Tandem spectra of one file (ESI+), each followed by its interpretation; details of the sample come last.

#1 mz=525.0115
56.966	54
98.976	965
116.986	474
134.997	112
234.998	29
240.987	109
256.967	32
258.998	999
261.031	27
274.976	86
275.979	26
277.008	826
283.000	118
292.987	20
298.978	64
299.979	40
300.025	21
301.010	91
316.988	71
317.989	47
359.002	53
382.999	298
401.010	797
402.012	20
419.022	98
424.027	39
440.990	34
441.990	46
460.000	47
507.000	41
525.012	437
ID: Unknown. Collision energy 27.5.

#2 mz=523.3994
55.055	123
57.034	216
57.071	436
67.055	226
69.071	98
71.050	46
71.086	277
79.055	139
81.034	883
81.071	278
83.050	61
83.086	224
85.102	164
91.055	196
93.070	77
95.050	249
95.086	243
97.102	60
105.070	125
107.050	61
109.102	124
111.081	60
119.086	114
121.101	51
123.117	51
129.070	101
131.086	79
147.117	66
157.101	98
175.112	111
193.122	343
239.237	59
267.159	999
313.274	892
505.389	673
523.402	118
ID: Ion C31H55O6+, likely [M+H]+ of C31H54O6; structure open. Collision energy 27.5.
Annotated peaks: 55.055 = C4H7+; 57.034 = C3H5O+; 57.071 = C4H9+; 67.055 = C5H7+; 69.071 = C5H9+; 71.050 = C4H7O+; 71.086 = C5H11+; 79.055 = C6H7+; 81.034 = C5H5O+; 81.071 = C6H9+; 83.050 = C5H7O+; 83.086 = C6H11+; 85.102 = C6H13+; 91.055 = C7H7+; 93.070 = C7H9+; 95.050 = C6H7O+; 95.086 = C7H11+; 97.102 = C7H13+; 105.070 = C8H9+; 107.050 = C7H7O+; 109.102 = C8H13+; 111.081 = C7H11O+; 119.086 = C9H11+; 121.101 = C9H13+; 123.117 = C9H15+; 129.070 = C10H9+; 131.086 = C10H11+; 147.117 = C11H15+; 157.101 = C12H13+; 175.112 = C12H15O+; 193.122 = C12H17O2+; 239.237 = C16H31O+; 267.159 = C15H23O4+; 313.274 = C19H37O3+; 505.389 = C31H53O5+ (loss of H2O); 523.402 = C31H55O6+ (precursor)

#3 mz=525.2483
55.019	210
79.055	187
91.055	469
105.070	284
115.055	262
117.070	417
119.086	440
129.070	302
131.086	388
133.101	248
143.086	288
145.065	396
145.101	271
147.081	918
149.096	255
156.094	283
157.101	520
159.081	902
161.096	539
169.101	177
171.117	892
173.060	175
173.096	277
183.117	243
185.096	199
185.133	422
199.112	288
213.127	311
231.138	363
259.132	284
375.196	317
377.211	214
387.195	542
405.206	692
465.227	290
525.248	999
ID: Composition C30H37O8+; not identified further. Collision energy 27.5.
Annotated peaks: 55.019 = C3H3O+; 79.055 = C6H7+; 91.055 = C7H7+; 105.070 = C8H9+; 115.055 = C9H7+; 117.070 = C9H9+; 119.086 = C9H11+; 129.070 = C10H9+; 131.086 = C10H11+; 133.101 = C10H13+; 143.086 = C11H11+; 145.065 = C10H9O+; 145.101 = C11H13+; 147.081 = C10H11O+; 149.096 = C10H13O+; 156.094 = C12H12+•; 157.101 = C12H13+; 159.081 = C11H11O+; 161.096 = C11H13O+; 169.101 = C13H13+; 171.117 = C13H15+; 173.060 = C11H9O2+; 173.096 = C12H13O+; 183.117 = C14H15+; 185.096 = C13H13O+; 185.133 = C14H17+; 199.112 = C14H15O+; 213.127 = C15H17O+; 231.138 = C15H19O2+; 375.196 = C25H27O3+; 377.211 = C25H29O3+; 387.195 = C26H27O3+; 405.206 = C26H29O4+; 465.227 = C28H33O6+ (loss of C2H4O2); 525.248 = C30H37O8+ (precursor)

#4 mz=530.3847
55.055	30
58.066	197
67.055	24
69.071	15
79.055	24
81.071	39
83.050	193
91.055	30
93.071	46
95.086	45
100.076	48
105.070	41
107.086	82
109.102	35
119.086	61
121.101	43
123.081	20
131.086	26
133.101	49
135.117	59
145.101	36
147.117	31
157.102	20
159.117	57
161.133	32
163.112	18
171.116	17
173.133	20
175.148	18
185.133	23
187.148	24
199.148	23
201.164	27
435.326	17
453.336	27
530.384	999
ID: Composition C32H52NO5+; not identified further. Collision energy 27.5.
Annotated peaks: 55.055 = C4H7+; 58.066 = C3H8N+; 67.055 = C5H7+; 69.071 = C5H9+; 79.055 = C6H7+; 81.071 = C6H9+; 83.050 = C5H7O+; 91.055 = C7H7+; 93.071 = C7H9+; 95.086 = C7H11+; 100.076 = C5H10NO+; 105.070 = C8H9+; 107.086 = C8H11+; 109.102 = C8H13+; 119.086 = C9H11+; 121.101 = C9H13+; 123.081 = C8H11O+; 131.086 = C10H11+; 133.101 = C10H13+; 135.117 = C10H15+; 145.101 = C11H13+; 147.117 = C11H15+; 157.102 = C12H13+; 159.117 = C12H15+; 161.133 = C12H17+; 163.112 = C11H15O+; 171.116 = C13H15+; 173.133 = C13H17+; 175.148 = C13H19+; 185.133 = C14H17+; 187.148 = C14H19+; 199.148 = C15H19+; 201.164 = C15H21+; 435.326 = C30H43O2+ (loss of C2H9NO3); 453.336 = C30H45O3+ (loss of C2H7NO2); 530.384 = C32H52NO5+ (precursor)

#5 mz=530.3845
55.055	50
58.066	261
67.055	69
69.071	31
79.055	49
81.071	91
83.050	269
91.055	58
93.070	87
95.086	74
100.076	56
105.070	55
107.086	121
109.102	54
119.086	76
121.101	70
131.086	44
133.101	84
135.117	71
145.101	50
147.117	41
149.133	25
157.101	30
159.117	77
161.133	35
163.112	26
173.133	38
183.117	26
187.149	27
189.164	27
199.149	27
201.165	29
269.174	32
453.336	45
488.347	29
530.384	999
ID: Composition C32H52NO5+; not identified further. Collision energy 27.5.
Annotated peaks: 55.055 = C4H7+; 58.066 = C3H8N+; 67.055 = C5H7+; 69.071 = C5H9+; 79.055 = C6H7+; 81.071 = C6H9+; 83.050 = C5H7O+; 91.055 = C7H7+; 93.070 = C7H9+; 95.086 = C7H11+; 100.076 = C5H10NO+; 105.070 = C8H9+; 107.086 = C8H11+; 109.102 = C8H13+; 119.086 = C9H11+; 121.101 = C9H13+; 131.086 = C10H11+; 133.101 = C10H13+; 135.117 = C10H15+; 145.101 = C11H13+; 147.117 = C11H15+; 149.133 = C11H17+; 157.101 = C12H13+; 159.117 = C12H15+; 161.133 = C12H17+; 163.112 = C11H15O+; 173.133 = C13H17+; 183.117 = C14H15+; 187.149 = C14H19+; 189.164 = C14H21+; 199.149 = C15H19+; 201.165 = C15H21+; 453.336 = C30H45O3+ (loss of C2H7NO2); 530.384 = C32H52NO5+ (precursor)

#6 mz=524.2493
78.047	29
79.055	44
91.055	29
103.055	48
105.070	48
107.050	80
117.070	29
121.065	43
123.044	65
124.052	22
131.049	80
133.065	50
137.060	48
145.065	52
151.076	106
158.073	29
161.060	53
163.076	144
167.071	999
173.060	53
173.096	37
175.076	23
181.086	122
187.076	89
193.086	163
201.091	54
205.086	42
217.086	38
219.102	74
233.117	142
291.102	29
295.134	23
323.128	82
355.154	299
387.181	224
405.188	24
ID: Ion C26H38NO10+, likely [M+NH4]+ of C26H34O10; structure open. Collision energy 27.5.
Structure candidates for C26H34O10 [M+NH4]+, most likely first: COc1cc(CC(COC(C)=O)C(COC(C)=O)Cc2cc(OC)c(O)c(OC)c2)cc(OC)c1O (in silico) (0.13); other (0.87)
Annotated peaks: 79.055 = C6H7+; 103.055 = C8H7+; 105.070 = C8H9+; 107.050 = C7H7O+; 121.065 = C8H9O+; 123.044 = C7H7O2+; 131.049 = C9H7O+; 133.065 = C9H9O+; 137.060 = C8H9O2+; 145.065 = C10H9O+; 151.076 = C9H11O2+; 161.060 = C10H9O2+; 163.076 = C10H11O2+; 167.071 = C9H11O3+; 173.060 = C11H9O2+; 181.086 = C10H13O3+; 187.076 = C12H11O2+; 193.086 = C11H13O3+; 201.091 = C13H13O2+; 205.086 = C12H13O3+; 219.102 = C13H15O3+; 233.117 = C14H17O3+; 387.181 = C22H27O6+

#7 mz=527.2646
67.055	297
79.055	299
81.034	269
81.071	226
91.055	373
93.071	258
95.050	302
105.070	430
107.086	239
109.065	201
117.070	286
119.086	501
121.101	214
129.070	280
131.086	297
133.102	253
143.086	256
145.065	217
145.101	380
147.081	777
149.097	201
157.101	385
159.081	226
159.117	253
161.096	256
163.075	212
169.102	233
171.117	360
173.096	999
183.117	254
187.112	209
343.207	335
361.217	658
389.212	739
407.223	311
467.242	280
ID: Composition C30H39O8+; not identified further. Collision energy 27.5.
Annotated peaks: 67.055 = C5H7+; 79.055 = C6H7+; 81.034 = C5H5O+; 81.071 = C6H9+; 91.055 = C7H7+; 93.071 = C7H9+; 95.050 = C6H7O+; 105.070 = C8H9+; 107.086 = C8H11+; 109.065 = C7H9O+; 117.070 = C9H9+; 119.086 = C9H11+; 121.101 = C9H13+; 129.070 = C10H9+; 131.086 = C10H11+; 133.102 = C10H13+; 143.086 = C11H11+; 145.065 = C10H9O+; 145.101 = C11H13+; 147.081 = C10H11O+; 149.097 = C10H13O+; 157.101 = C12H13+; 159.081 = C11H11O+; 159.117 = C12H15+; 161.096 = C11H13O+; 163.075 = C10H11O2+; 169.102 = C13H13+; 171.117 = C13H15+; 173.096 = C12H13O+; 183.117 = C14H15+; 187.112 = C13H15O+; 343.207 = C25H27O+; 361.217 = C25H29O2+; 389.212 = C26H29O3+; 407.223 = C26H31O4+

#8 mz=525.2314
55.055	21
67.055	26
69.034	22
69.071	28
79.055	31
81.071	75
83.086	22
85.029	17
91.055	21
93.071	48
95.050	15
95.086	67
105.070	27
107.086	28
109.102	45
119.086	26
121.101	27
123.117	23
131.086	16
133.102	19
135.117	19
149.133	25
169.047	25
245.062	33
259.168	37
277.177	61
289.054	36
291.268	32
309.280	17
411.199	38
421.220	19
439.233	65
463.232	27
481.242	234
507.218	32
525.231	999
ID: Ion C24H38NaO11+, likely [M+Na]+ of C24H38O11; structure open. Collision energy 27.5.
Annotated peaks: 55.055 = C4H7+; 67.055 = C5H7+; 69.034 = C4H5O+; 69.071 = C5H9+; 79.055 = C6H7+; 81.071 = C6H9+; 83.086 = C6H11+; 85.029 = C4H5O2+; 91.055 = C7H7+; 93.071 = C7H9+; 95.050 = C6H7O+; 95.086 = C7H11+; 105.070 = C8H9+; 107.086 = C8H11+; 109.102 = C8H13+; 119.086 = C9H11+; 121.101 = C9H13+; 123.117 = C9H15+; 131.086 = C10H11+; 133.102 = C10H13+; 135.117 = C10H15+; 149.133 = C11H17+; 169.047 = C6H10NaO4+; 259.168 = C15H24NaO2+; 277.177 = C15H26NaO3+; 289.054 = C9H14NaO9+; 309.280 = C20H37O2+; 421.220 = C21H34NaO7+; 463.232 = C23H36NaO8+ (loss of CH2O3); 481.242 = C23H38NaO9+ (loss of CO2); 525.231 = C24H38NaO11+ (precursor)

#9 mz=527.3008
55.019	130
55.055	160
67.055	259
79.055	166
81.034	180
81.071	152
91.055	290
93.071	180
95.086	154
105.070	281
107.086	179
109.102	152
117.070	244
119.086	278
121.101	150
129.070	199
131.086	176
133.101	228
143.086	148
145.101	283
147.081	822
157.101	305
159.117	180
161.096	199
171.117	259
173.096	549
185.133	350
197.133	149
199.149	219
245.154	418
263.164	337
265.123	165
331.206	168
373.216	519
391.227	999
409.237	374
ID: Ion C31H43O7+, likely [M+H]+ of C31H42O7; structure open. Collision energy 27.5.
Annotated peaks: 55.019 = C3H3O+; 55.055 = C4H7+; 67.055 = C5H7+; 79.055 = C6H7+; 81.034 = C5H5O+; 81.071 = C6H9+; 91.055 = C7H7+; 93.071 = C7H9+; 95.086 = C7H11+; 105.070 = C8H9+; 107.086 = C8H11+; 109.102 = C8H13+; 117.070 = C9H9+; 119.086 = C9H11+; 121.101 = C9H13+; 129.070 = C10H9+; 131.086 = C10H11+; 133.101 = C10H13+; 143.086 = C11H11+; 145.101 = C11H13+; 147.081 = C10H11O+; 157.101 = C12H13+; 159.117 = C12H15+; 161.096 = C11H13O+; 171.117 = C13H15+; 173.096 = C12H13O+; 185.133 = C14H17+; 197.133 = C15H17+; 199.149 = C15H19+; 245.154 = C16H21O2+; 263.164 = C16H23O3+; 265.123 = C18H17O2+; 331.206 = C24H27O+; 391.227 = C26H31O3+

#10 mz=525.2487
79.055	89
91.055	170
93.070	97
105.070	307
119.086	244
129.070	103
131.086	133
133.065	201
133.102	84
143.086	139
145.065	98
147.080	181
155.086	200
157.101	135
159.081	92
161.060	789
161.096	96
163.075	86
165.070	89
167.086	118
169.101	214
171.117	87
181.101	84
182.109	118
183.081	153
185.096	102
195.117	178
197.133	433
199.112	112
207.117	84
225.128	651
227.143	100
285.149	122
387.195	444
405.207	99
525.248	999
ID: Ion formula probably C30H37O8+. Collision energy 27.5.
Annotated peaks: 79.055 = C6H7+; 91.055 = C7H7+; 93.070 = C7H9+; 105.070 = C8H9+; 119.086 = C9H11+; 129.070 = C10H9+; 131.086 = C10H11+; 133.065 = C9H9O+; 133.102 = C10H13+; 143.086 = C11H11+; 145.065 = C10H9O+; 147.080 = C10H11O+; 155.086 = C12H11+; 157.101 = C12H13+; 159.081 = C11H11O+; 161.060 = C10H9O2+; 161.096 = C11H13O+; 163.075 = C10H11O2+; 165.070 = C13H9+; 167.086 = C13H11+; 169.101 = C13H13+; 171.117 = C13H15+; 181.101 = C14H13+; 182.109 = C14H14+•; 183.081 = C13H11O+; 185.096 = C13H13O+; 195.117 = C15H15+; 197.133 = C15H17+; 199.112 = C14H15O+; 207.117 = C16H15+; 225.128 = C16H17O+; 227.143 = C16H19O+; 285.149 = C18H21O3+; 387.195 = C26H27O3+; 405.207 = C26H29O4+; 525.248 = C30H37O8+ (precursor)

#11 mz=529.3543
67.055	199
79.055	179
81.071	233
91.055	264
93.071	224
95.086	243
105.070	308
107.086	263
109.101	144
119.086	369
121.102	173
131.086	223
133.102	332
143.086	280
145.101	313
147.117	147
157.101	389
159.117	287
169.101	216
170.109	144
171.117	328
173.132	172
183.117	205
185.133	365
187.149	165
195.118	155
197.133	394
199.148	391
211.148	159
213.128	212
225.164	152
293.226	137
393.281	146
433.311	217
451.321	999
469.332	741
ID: Composition C32H49O6+; not identified further. Collision energy 27.5.
Annotated peaks: 67.055 = C5H7+; 79.055 = C6H7+; 81.071 = C6H9+; 91.055 = C7H7+; 93.071 = C7H9+; 95.086 = C7H11+; 105.070 = C8H9+; 107.086 = C8H11+; 109.101 = C8H13+; 119.086 = C9H11+; 121.102 = C9H13+; 131.086 = C10H11+; 133.102 = C10H13+; 143.086 = C11H11+; 145.101 = C11H13+; 147.117 = C11H15+; 157.101 = C12H13+; 159.117 = C12H15+; 169.101 = C13H13+; 170.109 = C13H14+•; 171.117 = C13H15+; 173.132 = C13H17+; 183.117 = C14H15+; 185.133 = C14H17+; 187.149 = C14H19+; 195.118 = C15H15+; 197.133 = C15H17+; 199.148 = C15H19+; 211.148 = C16H19+; 213.128 = C15H17O+; 225.164 = C17H21+; 393.281 = C27H37O2+; 433.311 = C30H41O2+ (loss of C2H8O4); 451.321 = C30H43O3+ (loss of C2H6O3); 469.332 = C30H45O4+ (loss of C2H4O2)

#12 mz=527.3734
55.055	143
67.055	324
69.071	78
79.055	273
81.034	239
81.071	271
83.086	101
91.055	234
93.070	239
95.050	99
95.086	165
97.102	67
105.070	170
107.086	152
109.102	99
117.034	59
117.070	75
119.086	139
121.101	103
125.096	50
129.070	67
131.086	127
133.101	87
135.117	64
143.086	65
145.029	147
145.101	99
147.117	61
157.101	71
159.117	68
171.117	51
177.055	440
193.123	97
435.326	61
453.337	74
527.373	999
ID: Composition C33H51O5+; not identified further. Collision energy 27.5.
Annotated peaks: 55.055 = C4H7+; 67.055 = C5H7+; 69.071 = C5H9+; 79.055 = C6H7+; 81.034 = C5H5O+; 81.071 = C6H9+; 83.086 = C6H11+; 91.055 = C7H7+; 93.070 = C7H9+; 95.050 = C6H7O+; 95.086 = C7H11+; 97.102 = C7H13+; 105.070 = C8H9+; 107.086 = C8H11+; 109.102 = C8H13+; 117.034 = C8H5O+; 117.070 = C9H9+; 119.086 = C9H11+; 121.101 = C9H13+; 125.096 = C8H13O+; 129.070 = C10H9+; 131.086 = C10H11+; 133.101 = C10H13+; 135.117 = C10H15+; 143.086 = C11H11+; 145.029 = C9H5O2+; 145.101 = C11H13+; 147.117 = C11H15+; 157.101 = C12H13+; 159.117 = C12H15+; 171.117 = C13H15+; 177.055 = C10H9O3+; 193.123 = C12H17O2+; 435.326 = C30H43O2+ (loss of C3H8O3); 453.337 = C30H45O3+ (loss of C3H6O2); 527.373 = C33H51O5+ (precursor)

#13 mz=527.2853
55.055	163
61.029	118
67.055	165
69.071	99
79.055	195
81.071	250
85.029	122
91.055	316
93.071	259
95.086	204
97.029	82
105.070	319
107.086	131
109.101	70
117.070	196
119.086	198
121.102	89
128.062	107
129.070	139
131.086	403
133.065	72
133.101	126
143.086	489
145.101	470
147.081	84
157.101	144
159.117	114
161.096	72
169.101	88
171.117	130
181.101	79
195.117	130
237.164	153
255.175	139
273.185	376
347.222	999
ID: Composition C27H43O10+; not identified further. Collision energy 27.5.
Annotated peaks: 55.055 = C4H7+; 61.029 = C2H5O2+; 67.055 = C5H7+; 69.071 = C5H9+; 79.055 = C6H7+; 81.071 = C6H9+; 85.029 = C4H5O2+; 91.055 = C7H7+; 93.071 = C7H9+; 95.086 = C7H11+; 97.029 = C5H5O2+; 105.070 = C8H9+; 107.086 = C8H11+; 109.101 = C8H13+; 117.070 = C9H9+; 119.086 = C9H11+; 121.102 = C9H13+; 128.062 = C10H8+•; 129.070 = C10H9+; 131.086 = C10H11+; 133.065 = C9H9O+; 133.101 = C10H13+; 143.086 = C11H11+; 145.101 = C11H13+; 147.081 = C10H11O+; 157.101 = C12H13+; 159.117 = C12H15+; 161.096 = C11H13O+; 169.101 = C13H13+; 171.117 = C13H15+; 181.101 = C14H13+; 195.117 = C15H15+; 237.164 = C18H21+; 255.175 = C18H23O+; 273.185 = C18H25O2+; 347.222 = C21H31O4+

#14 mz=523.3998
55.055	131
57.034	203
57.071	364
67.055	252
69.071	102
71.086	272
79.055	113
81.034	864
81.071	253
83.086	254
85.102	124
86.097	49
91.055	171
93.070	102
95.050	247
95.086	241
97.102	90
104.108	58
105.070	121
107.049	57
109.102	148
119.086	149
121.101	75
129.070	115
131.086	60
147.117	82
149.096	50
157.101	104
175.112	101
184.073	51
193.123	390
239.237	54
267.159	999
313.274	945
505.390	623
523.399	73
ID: Ion C31H55O6+, likely [M+H]+ of C31H54O6; structure open. Collision energy 27.5.
Annotated peaks: 55.055 = C4H7+; 57.034 = C3H5O+; 57.071 = C4H9+; 67.055 = C5H7+; 69.071 = C5H9+; 71.086 = C5H11+; 79.055 = C6H7+; 81.034 = C5H5O+; 81.071 = C6H9+; 83.086 = C6H11+; 85.102 = C6H13+; 91.055 = C7H7+; 93.070 = C7H9+; 95.050 = C6H7O+; 95.086 = C7H11+; 97.102 = C7H13+; 105.070 = C8H9+; 107.049 = C7H7O+; 109.102 = C8H13+; 119.086 = C9H11+; 121.101 = C9H13+; 129.070 = C10H9+; 131.086 = C10H11+; 147.117 = C11H15+; 149.096 = C10H13O+; 157.101 = C12H13+; 175.112 = C12H15O+; 193.123 = C12H17O2+; 239.237 = C16H31O+; 267.159 = C15H23O4+; 313.274 = C19H37O3+; 505.390 = C31H53O5+ (loss of H2O); 523.399 = C31H55O6+ (precursor)

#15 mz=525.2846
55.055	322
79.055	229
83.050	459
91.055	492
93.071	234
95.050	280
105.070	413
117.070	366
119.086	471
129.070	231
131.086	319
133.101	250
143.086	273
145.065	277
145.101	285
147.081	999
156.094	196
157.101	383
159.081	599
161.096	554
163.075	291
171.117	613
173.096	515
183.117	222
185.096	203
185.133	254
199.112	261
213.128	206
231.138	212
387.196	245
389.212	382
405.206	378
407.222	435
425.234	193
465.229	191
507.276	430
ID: Ion formula probably C31H41O7+. Collision energy 27.5.
Annotated peaks: 55.055 = C4H7+; 79.055 = C6H7+; 83.050 = C5H7O+; 91.055 = C7H7+; 93.071 = C7H9+; 95.050 = C6H7O+; 105.070 = C8H9+; 117.070 = C9H9+; 119.086 = C9H11+; 129.070 = C10H9+; 131.086 = C10H11+; 133.101 = C10H13+; 143.086 = C11H11+; 145.065 = C10H9O+; 145.101 = C11H13+; 147.081 = C10H11O+; 156.094 = C12H12+•; 157.101 = C12H13+; 159.081 = C11H11O+; 161.096 = C11H13O+; 163.075 = C10H11O2+; 171.117 = C13H15+; 173.096 = C12H13O+; 183.117 = C14H15+; 185.096 = C13H13O+; 185.133 = C14H17+; 199.112 = C14H15O+; 213.128 = C15H17O+; 231.138 = C15H19O2+; 389.212 = C26H29O3+; 405.206 = C26H29O4+; 407.222 = C26H31O4+; 425.234 = C26H33O5+; 465.229 = C28H33O6+ (loss of C3H8O); 507.276 = C31H39O6+ (loss of H2O)

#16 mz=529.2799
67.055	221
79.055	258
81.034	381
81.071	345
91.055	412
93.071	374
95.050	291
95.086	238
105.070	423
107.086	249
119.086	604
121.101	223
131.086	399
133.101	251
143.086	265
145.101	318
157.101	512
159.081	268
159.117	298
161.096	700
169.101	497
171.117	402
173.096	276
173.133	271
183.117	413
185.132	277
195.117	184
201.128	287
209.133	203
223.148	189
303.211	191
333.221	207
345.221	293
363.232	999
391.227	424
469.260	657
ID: Composition C30H41O8+; not identified further. Collision energy 27.5.
Annotated peaks: 67.055 = C5H7+; 79.055 = C6H7+; 81.034 = C5H5O+; 81.071 = C6H9+; 91.055 = C7H7+; 93.071 = C7H9+; 95.050 = C6H7O+; 95.086 = C7H11+; 105.070 = C8H9+; 107.086 = C8H11+; 119.086 = C9H11+; 121.101 = C9H13+; 131.086 = C10H11+; 133.101 = C10H13+; 143.086 = C11H11+; 145.101 = C11H13+; 157.101 = C12H13+; 159.081 = C11H11O+; 159.117 = C12H15+; 161.096 = C11H13O+; 169.101 = C13H13+; 171.117 = C13H15+; 173.096 = C12H13O+; 173.133 = C13H17+; 183.117 = C14H15+; 185.132 = C14H17+; 195.117 = C15H15+; 201.128 = C14H17O+; 209.133 = C16H17+; 223.148 = C17H19+; 303.211 = C23H27+; 333.221 = C24H29O+; 363.232 = C25H31O2+; 391.227 = C26H31O3+; 469.260 = C28H37O6+ (loss of C2H4O2)

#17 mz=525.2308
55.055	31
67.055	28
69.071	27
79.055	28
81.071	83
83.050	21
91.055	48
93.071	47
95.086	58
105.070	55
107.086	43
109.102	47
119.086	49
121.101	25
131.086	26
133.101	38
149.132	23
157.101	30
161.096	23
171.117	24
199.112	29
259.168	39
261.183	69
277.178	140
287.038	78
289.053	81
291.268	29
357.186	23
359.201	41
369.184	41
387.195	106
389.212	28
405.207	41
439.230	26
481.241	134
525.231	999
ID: Ion C24H38NaO11+, likely [M+Na]+ of C24H38O11; structure open. Collision energy 27.5.
Annotated peaks: 55.055 = C4H7+; 67.055 = C5H7+; 69.071 = C5H9+; 79.055 = C6H7+; 81.071 = C6H9+; 83.050 = C5H7O+; 91.055 = C7H7+; 93.071 = C7H9+; 95.086 = C7H11+; 105.070 = C8H9+; 107.086 = C8H11+; 109.102 = C8H13+; 119.086 = C9H11+; 121.101 = C9H13+; 131.086 = C10H11+; 133.101 = C10H13+; 149.132 = C11H17+; 157.101 = C12H13+; 161.096 = C11H13O+; 171.117 = C13H15+; 199.112 = C14H15O+; 259.168 = C15H24NaO2+; 261.183 = C15H26NaO2+; 277.178 = C15H26NaO3+; 287.038 = C9H12NaO9+; 289.053 = C9H14NaO9+; 291.268 = C20H35O+; 439.230 = C21H36NaO8+ (loss of C3H2O3); 481.241 = C23H38NaO9+ (loss of CO2); 525.231 = C24H38NaO11+ (precursor)

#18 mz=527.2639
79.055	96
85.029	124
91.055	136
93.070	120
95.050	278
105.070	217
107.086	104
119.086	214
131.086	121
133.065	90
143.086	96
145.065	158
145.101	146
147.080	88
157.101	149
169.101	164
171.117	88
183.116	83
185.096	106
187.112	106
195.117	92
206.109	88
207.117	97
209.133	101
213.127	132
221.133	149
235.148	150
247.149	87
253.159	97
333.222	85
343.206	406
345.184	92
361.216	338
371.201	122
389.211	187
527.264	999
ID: Composition C30H39O8+; not identified further. Collision energy 27.5.
Annotated peaks: 79.055 = C6H7+; 85.029 = C4H5O2+; 91.055 = C7H7+; 93.070 = C7H9+; 95.050 = C6H7O+; 105.070 = C8H9+; 107.086 = C8H11+; 119.086 = C9H11+; 131.086 = C10H11+; 133.065 = C9H9O+; 143.086 = C11H11+; 145.065 = C10H9O+; 145.101 = C11H13+; 147.080 = C10H11O+; 157.101 = C12H13+; 169.101 = C13H13+; 171.117 = C13H15+; 183.116 = C14H15+; 185.096 = C13H13O+; 187.112 = C13H15O+; 195.117 = C15H15+; 206.109 = C16H14+•; 207.117 = C16H15+; 209.133 = C16H17+; 213.127 = C15H17O+; 221.133 = C17H17+; 235.148 = C18H19+; 247.149 = C19H19+; 253.159 = C18H21O+; 333.222 = C24H29O+; 343.206 = C25H27O+; 361.216 = C25H29O2+; 527.264 = C30H39O8+ (precursor)

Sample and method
Organism listed for the study: Melia azedarach
MS platform: Q Exactive
Dataset: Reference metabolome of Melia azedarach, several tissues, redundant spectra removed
